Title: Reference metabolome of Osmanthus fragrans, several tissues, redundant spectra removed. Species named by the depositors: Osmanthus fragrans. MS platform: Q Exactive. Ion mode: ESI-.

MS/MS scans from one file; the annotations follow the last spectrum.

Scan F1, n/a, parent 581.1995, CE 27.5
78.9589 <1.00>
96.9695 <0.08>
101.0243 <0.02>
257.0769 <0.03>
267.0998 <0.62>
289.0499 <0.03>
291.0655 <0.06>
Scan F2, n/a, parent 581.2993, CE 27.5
71.0137 <0.06> (C3H3O2-)
73.0294 <0.01>
78.9858 <0.04> (CH3O2S-)
79.9572 <0.07>
80.9651 <0.56> (HO3S-)
85.0293 <0.02>
87.0086 <0.02>
94.9807 <0.13> (CH3O3S-)
97.0295 <0.01>
101.0243 <0.03> (C4H5O3-)
106.9807 <0.03> (C2H3O3S-)
122.9757 <0.05> (C2H3O4S-)
125.0245 <0.03> (C6H5O3-)
127.0400 <0.01>
134.9756 <0.04> (C3H3O4S-)
136.9912 <0.01>
148.9912 <0.05> (C4H5O4S-)
152.9862 <0.07> (C3H5O5S-)
164.9860 <0.10> (C4H5O5S-)
182.9968 <0.02>
206.9960 <0.02>
225.0071 <0.17> (C6H9O7S-)
243.0177 <0.02>
281.2482 <0.04>
299.0443 <0.03> (C9H15O9S-)
581.2991 <1.00> (C27H49O11S- precursor)
Scan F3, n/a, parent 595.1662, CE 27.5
59.0137 <0.05> (C2H3O2-)
71.0137 <0.05> (C3H3O2-)
89.0243 <0.03>
107.0501 <0.03>
124.0166 <0.03>
125.0246 <0.02>
133.0294 <0.16> (C8H5O2-)
134.0374 <0.07>
135.0451 <1.00> (C8H7O2-)
136.0483 <0.03>
161.0242 <0.49> (C9H5O3-)
179.0347 <0.68> (C9H7O4-)
180.0380 <0.02>
373.1281 <0.05>
455.1189 <0.09>
595.1660 <0.55> (C27H31O15- precursor)
Scan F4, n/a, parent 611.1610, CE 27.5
81.0345 <0.13> (C5H5O-)
83.0136 <0.14> (C4H3O2-)
95.0136 <0.04> (C5H3O2-)
95.0500 <0.07> (C6H7O-)
97.0292 <0.08> (C5H5O2-)
99.0451 <0.07> (C5H7O2-)
121.0293 <0.06> (C7H5O2-)
123.0451 <0.30> (C7H7O2-)
125.0243 <0.36> (C6H5O3-)
135.0446 <0.05> (C8H7O2-)
137.0246 <0.11> (C7H5O3-)
139.0401 <0.04> (C7H7O3-)
151.0393 <0.05>
165.0547 <0.04>
167.0347 <0.42> (C8H7O4-)
179.0350 <0.12> (C9H7O4-)
197.0452 <0.15> (C9H9O5-)
209.0452 <1.00> (C10H9O5-)
210.0484 <0.06>
221.0446 <0.06>
239.0557 <0.78>
251.0553 <0.06>
269.0661 <0.31>
281.0660 <0.04>
311.0764 <0.09>
329.0877 <0.19> (C14H17O9-)
341.0861 <0.08>
359.0975 <0.05>
371.0765 <0.47>
401.0870 <0.35>
431.0962 <0.10>
449.1274 <0.12>
473.1068 <0.09>
491.1191 <0.24> (C23H23O12-)
503.1155 <0.06>
611.1596 <0.10> (C27H31O16- precursor)
Scan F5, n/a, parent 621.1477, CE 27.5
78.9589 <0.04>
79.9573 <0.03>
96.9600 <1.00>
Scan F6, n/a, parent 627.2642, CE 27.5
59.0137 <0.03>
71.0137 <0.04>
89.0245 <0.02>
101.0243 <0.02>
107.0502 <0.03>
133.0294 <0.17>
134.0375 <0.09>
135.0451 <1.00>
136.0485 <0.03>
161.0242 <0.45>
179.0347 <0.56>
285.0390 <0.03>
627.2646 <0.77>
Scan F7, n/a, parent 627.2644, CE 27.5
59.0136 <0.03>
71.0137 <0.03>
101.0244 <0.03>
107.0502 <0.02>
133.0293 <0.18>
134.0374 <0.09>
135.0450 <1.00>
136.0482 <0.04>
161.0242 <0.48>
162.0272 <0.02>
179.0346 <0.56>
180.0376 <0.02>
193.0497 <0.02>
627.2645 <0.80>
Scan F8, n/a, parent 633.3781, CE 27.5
61.9882 <0.01>
116.9284 <0.10>
116.9727 <0.02>
117.0193 <0.01>
117.0344 <0.10> (C8H5O-)
119.0501 <0.15> (C8H7O-)
121.0292 <0.01>
145.0293 <0.41> (C9H5O2-)
146.0325 <0.01>
163.0399 <0.15> (C9H7O3-)
469.3320 <0.02> (C30H45O4-)
571.3818 <0.01>
589.3889 <0.01>
633.3785 <1.00> (C39H53O7- precursor)
Scan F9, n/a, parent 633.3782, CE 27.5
59.0137 <0.02>
61.9881 <0.03>
78.9589 <0.03>
117.0345 <0.28> (C8H5O-)
119.0503 <0.07> (C8H7O-)
145.0293 <0.89> (C9H5O2-)
146.0325 <0.02>
163.0398 <0.02>
589.3917 <0.04> (C38H53O5-)
633.3787 <1.00> (C39H53O7- precursor)
Scan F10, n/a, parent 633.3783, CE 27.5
117.0344 <0.02>
133.0294 <0.24> (C8H5O2-)
134.0377 <0.03>
135.0450 <0.08> (C8H7O2-)
137.0244 <0.02>
161.0242 <0.73> (C9H5O3-)
162.0275 <0.03>
179.0347 <0.02>
633.3783 <1.00> (C39H53O7- precursor)
Scan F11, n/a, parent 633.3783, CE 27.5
61.9883 <0.05>
117.0346 <0.28> (C8H5O-)
119.0502 <0.07> (C8H7O-)
145.0293 <0.90> (C9H5O2-)
146.0327 <0.04>
160.8419 <0.02>
163.0401 <0.02>
471.3474 <0.06>
589.3944 <0.02>
633.3788 <1.00> (C39H53O7- precursor)
Scan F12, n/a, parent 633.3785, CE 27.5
117.0345 <0.22> (C8H5O-)
119.0500 <0.03>
145.0293 <1.00> (C9H5O2-)
146.0326 <0.04>
163.0400 <0.03>
633.3782 <0.75> (C39H53O7- precursor)
Scan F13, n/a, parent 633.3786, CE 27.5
117.0344 <0.03> (C8H5O-)
132.0218 <0.01>
133.0294 <0.19> (C8H5O2-)
134.0378 <0.02>
135.0451 <0.06> (C8H7O2-)
137.0243 <0.02>
161.0242 <0.59> (C9H5O3-)
162.0278 <0.02>
179.0347 <0.02>
633.3782 <1.00> (C39H53O7- precursor)
Scan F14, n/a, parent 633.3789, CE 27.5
133.0294 <0.23> (C8H5O2-)
134.0378 <0.02>
135.0451 <0.07> (C8H7O2-)
137.0246 <0.02>
161.0242 <0.72> (C9H5O3-)
162.0275 <0.03>
179.0345 <0.02>
633.3785 <1.00> (C39H53O7- precursor)
Scan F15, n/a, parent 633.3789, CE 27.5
117.0346 <0.24> (C8H5O-)
119.0501 <0.04>
145.0294 <1.00> (C9H5O2-)
146.0326 <0.04>
163.0397 <0.03>
633.3783 <0.71> (C39H53O7- precursor)
Scan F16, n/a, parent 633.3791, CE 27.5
117.0346 <0.26> (C8H5O-)
119.0501 <0.10> (C8H7O-)
145.0293 <1.00> (C9H5O2-)
146.0327 <0.03>
160.8419 <0.04>
163.0397 <0.07> (C9H7O3-)
571.3787 <0.09>
589.3911 <0.04>
633.3787 <0.91> (C39H53O7- precursor)
Scan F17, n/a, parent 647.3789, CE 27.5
55.0187 <0.01> (C3H3O-)
57.0345 <0.04> (C3H5O-)
59.0137 <0.02> (C2H3O2-)
61.9882 <0.01>
67.0188 <0.01>
71.0138 <0.05> (C3H3O2-)
72.9930 <0.02> (C2HO3-)
73.0294 <0.01> (C3H5O2-)
75.0086 <0.21> (C2H3O3-)
83.0138 <0.01> (C4H3O2-)
85.0294 <0.21> (C4H5O2-)
87.0086 <0.02> (C3H3O3-)
95.0137 <0.03> (C5H3O2-)
96.9599 <0.01>
97.0294 <0.01>
99.0087 <0.02> (C4H3O3-)
112.0164 <0.01>
113.0244 <0.11> (C5H5O3-)
115.0035 <0.01> (C4H3O4-)
116.0113 <0.01>
116.9284 <0.01>
117.0194 <0.01> (C4H5O4-)
129.0191 <0.01> (C5H5O4-)
157.0145 <0.01> (C6H5O5-)
175.0244 <0.01> (C6H7O6-)
407.3317 <0.01>
423.3237 <0.01>
469.3305 <0.01>
471.3448 <0.01>
525.3585 <0.01>
629.3664 <0.01>
647.3791 <1.00> (C36H55O10- precursor)
Scan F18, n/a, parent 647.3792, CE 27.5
55.0187 <0.01> (C3H3O-)
57.0344 <0.04> (C3H5O-)
59.0138 <0.03> (C2H3O2-)
61.9882 <0.09>
67.0188 <0.01>
71.0137 <0.05> (C3H3O2-)
72.9929 <0.01> (C2HO3-)
73.0293 <0.01> (C3H5O2-)
75.0086 <0.15> (C2H3O3-)
83.0137 <0.01> (C4H3O2-)
85.0294 <0.22> (C4H5O2-)
87.0087 <0.03> (C3H3O3-)
89.0244 <0.01> (C3H5O3-)
95.0137 <0.02> (C5H3O2-)
96.9600 <0.01>
99.0088 <0.03> (C4H3O3-)
101.0242 <0.01>
112.0166 <0.01>
113.0244 <0.16> (C5H5O3-)
115.0035 <0.01> (C4H3O4-)
116.0114 <0.01>
129.0193 <0.01> (C5H5O4-)
137.0606 <0.01>
145.0289 <0.01>
157.0139 <0.01> (C6H5O5-)
161.0243 <0.01>
175.0244 <0.01> (C6H7O6-)
402.1544 <0.02>
403.1608 <0.01>
439.3212 <0.01>
453.3356 <0.01>
469.3307 <0.01>
471.3470 <0.13>
472.3506 <0.01>
571.3641 <0.02> (C34H51O7-)
647.3792 <1.00> (C36H55O10- precursor)

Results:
F1 (581.1995): Unassigned.
F2 (581.2993): C27H49O11S-; most likely C27H50O11S as [M-H]-. No structure assigned. (p = 0.99)
F3 (595.1662): C27H31O15-; most likely C27H32O15 as [M-H]-. No structure assigned. (p = 0.97)
F4 (611.1610): C27H31O16-; most likely C27H32O16 as [M-H]-. No structure assigned.
F5 (621.1477): No confident match or formula.
F6 (627.2642): Not annotated.
F7 (627.2644): Not annotated.
F8 (633.3781): C39H53O7-; most likely C39H54O7 as [M-H]-. No structure assigned.
Chance of each structure for C39H54O7 [M-H]-: 3-O-trans-p-coumaroyltormentic acid, CC1CCC2(C(=O)O)CCC3(C)C(=CCC4C5(C)CC(O)C(OC(=O)C=Cc6ccc(O)cc6)C(C)(C)C5CCC43C)C2C1(C)O, p=18%; 3-O-Coumaroylarjunolic acid, CC1(C)CCC2(C(=O)O)CCC3(C)C(=CCC4C5(C)CC(O)C(OC(=O)C=Cc6ccc(O)cc6)C(C)(CO)C5CCC43C)C2C1, p=4%; CC12C=C3CC(=O)C4C(C)(COC(=O)C=Cc5ccc(O)cc5)C(O)CCC4(C)C3CCC1C1(C)CCC(O)C(C)(CO)C1CC2, p=3%; something else, p=75%
F9 (633.3782): C39H53O7-; most likely C39H54O7 as [M-H]-. No structure assigned. (p = 0.99).
Chance of each structure for C39H54O7 [M-H]-: 3-O-trans-p-coumaroyltormentic acid, CC1CCC2(C(=O)O)CCC3(C)C(=CCC4C5(C)CC(O)C(OC(=O)C=Cc6ccc(O)cc6)C(C)(C)C5CCC43C)C2C1(C)O, p=18%; 3-O-Coumaroylarjunolic acid, CC1(C)CCC2(C(=O)O)CCC3(C)C(=CCC4C5(C)CC(O)C(OC(=O)C=Cc6ccc(O)cc6)C(C)(CO)C5CCC43C)C2C1, p=4%; CC12C=C3CC(=O)C4C(C)(COC(=O)C=Cc5ccc(O)cc5)C(O)CCC4(C)C3CCC1C1(C)CCC(O)C(C)(CO)C1CC2, p=3%; something else, p=75%
F10 (633.3783): C39H53O7-; most likely C39H54O7 as [M-H]-. No structure assigned. Likely class: Prenol lipids. (p = 1.00)
F11 (633.3783): C39H53O7-; most likely C39H54O7 as [M-H]-. No structure assigned.
Chance of each structure for C39H54O7 [M-H]-: 3-O-trans-p-coumaroyltormentic acid, CC1CCC2(C(=O)O)CCC3(C)C(=CCC4C5(C)CC(O)C(OC(=O)C=Cc6ccc(O)cc6)C(C)(C)C5CCC43C)C2C1(C)O, p=18%; 3-O-Coumaroylarjunolic acid, CC1(C)CCC2(C(=O)O)CCC3(C)C(=CCC4C5(C)CC(O)C(OC(=O)C=Cc6ccc(O)cc6)C(C)(CO)C5CCC43C)C2C1, p=4%; CC12C=C3CC(=O)C4C(C)(COC(=O)C=Cc5ccc(O)cc5)C(O)CCC4(C)C3CCC1C1(C)CCC(O)C(C)(CO)C1CC2, p=3%; something else, p=75%
F12 (633.3785): C39H53O7-; most likely C39H54O7 as [M-H]-. No structure assigned. (p = 0.99).
Chance of each structure for C39H54O7 [M-H]-: 3-O-trans-p-coumaroyltormentic acid, CC1CCC2(C(=O)O)CCC3(C)C(=CCC4C5(C)CC(O)C(OC(=O)C=Cc6ccc(O)cc6)C(C)(C)C5CCC43C)C2C1(C)O, p=18%; 3-O-Coumaroylarjunolic acid, CC1(C)CCC2(C(=O)O)CCC3(C)C(=CCC4C5(C)CC(O)C(OC(=O)C=Cc6ccc(O)cc6)C(C)(CO)C5CCC43C)C2C1, p=4%; CC12C=C3CC(=O)C4C(C)(COC(=O)C=Cc5ccc(O)cc5)C(O)CCC4(C)C3CCC1C1(C)CCC(O)C(C)(CO)C1CC2, p=3%; something else, p=75%
F13 (633.3786): C39H53O7-; most likely C39H54O7 as [M-H]-. No structure assigned. Likely class: Prenol lipids. (p = 1.00)
F14 (633.3789): C39H53O7-; most likely C39H54O7 as [M-H]-. No structure assigned. Likely class: Prenol lipids.
F15 (633.3789): C39H53O7-; most likely C39H54O7 as [M-H]-. No structure assigned. (p = 0.99).
Chance of each structure for C39H54O7 [M-H]-: 3-O-trans-p-coumaroyltormentic acid, CC1CCC2(C(=O)O)CCC3(C)C(=CCC4C5(C)CC(O)C(OC(=O)C=Cc6ccc(O)cc6)C(C)(C)C5CCC43C)C2C1(C)O, p=18%; 3-O-Coumaroylarjunolic acid, CC1(C)CCC2(C(=O)O)CCC3(C)C(=CCC4C5(C)CC(O)C(OC(=O)C=Cc6ccc(O)cc6)C(C)(CO)C5CCC43C)C2C1, p=4%; CC12C=C3CC(=O)C4C(C)(COC(=O)C=Cc5ccc(O)cc5)C(O)CCC4(C)C3CCC1C1(C)CCC(O)C(C)(CO)C1CC2, p=3%; something else, p=75%
F16 (633.3791): C39H53O7-; most likely C39H54O7 as [M-H]-. No structure assigned.
Chance of each structure for C39H54O7 [M-H]-: 3-O-trans-p-coumaroyltormentic acid, CC1CCC2(C(=O)O)CCC3(C)C(=CCC4C5(C)CC(O)C(OC(=O)C=Cc6ccc(O)cc6)C(C)(C)C5CCC43C)C2C1(C)O, p=18%; 3-O-Coumaroylarjunolic acid, CC1(C)CCC2(C(=O)O)CCC3(C)C(=CCC4C5(C)CC(O)C(OC(=O)C=Cc6ccc(O)cc6)C(C)(CO)C5CCC43C)C2C1, p=4%; CC12C=C3CC(=O)C4C(C)(COC(=O)C=Cc5ccc(O)cc5)C(O)CCC4(C)C3CCC1C1(C)CCC(O)C(C)(CO)C1CC2, p=3%; something else, p=75%
F17 (647.3789): C36H56O10, seen as [M-H]-. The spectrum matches Olean-12-en-28-oic acid, 3-(beta-D-glucopyranuronosyloxy)-23-hydroxy-, (3beta,5xi,9xi,18xi)-, CC1(C)CCC2(C(=O)O)CCC3(C)C(=CCC4C5(C)CCC(OC6OC(C(=O)O)C(O)C(O)C6O)C(C)(CO)C5CCC43C)C2C1 (MSI level 2). Regioisomers cannot be ruled out by MS2.
F18 (647.3792): Putatively Olean-12-en-28-oic acid, 3-(beta-D-glucopyranuronosyloxy)-23-hydroxy-, (3beta,5xi,9xi,18xi)- (C36H56O10, [M-H]-): CC1(C)CCC2(C(=O)O)CCC3(C)C(=CCC4C5(C)CCC(OC6OC(C(=O)O)C(O)C(O)C6O)C(C)(CO)C5CCC43C)C2C1 Stereochemistry is not determined. Class: Lipids and lipid-like molecules / Prenol lipids.
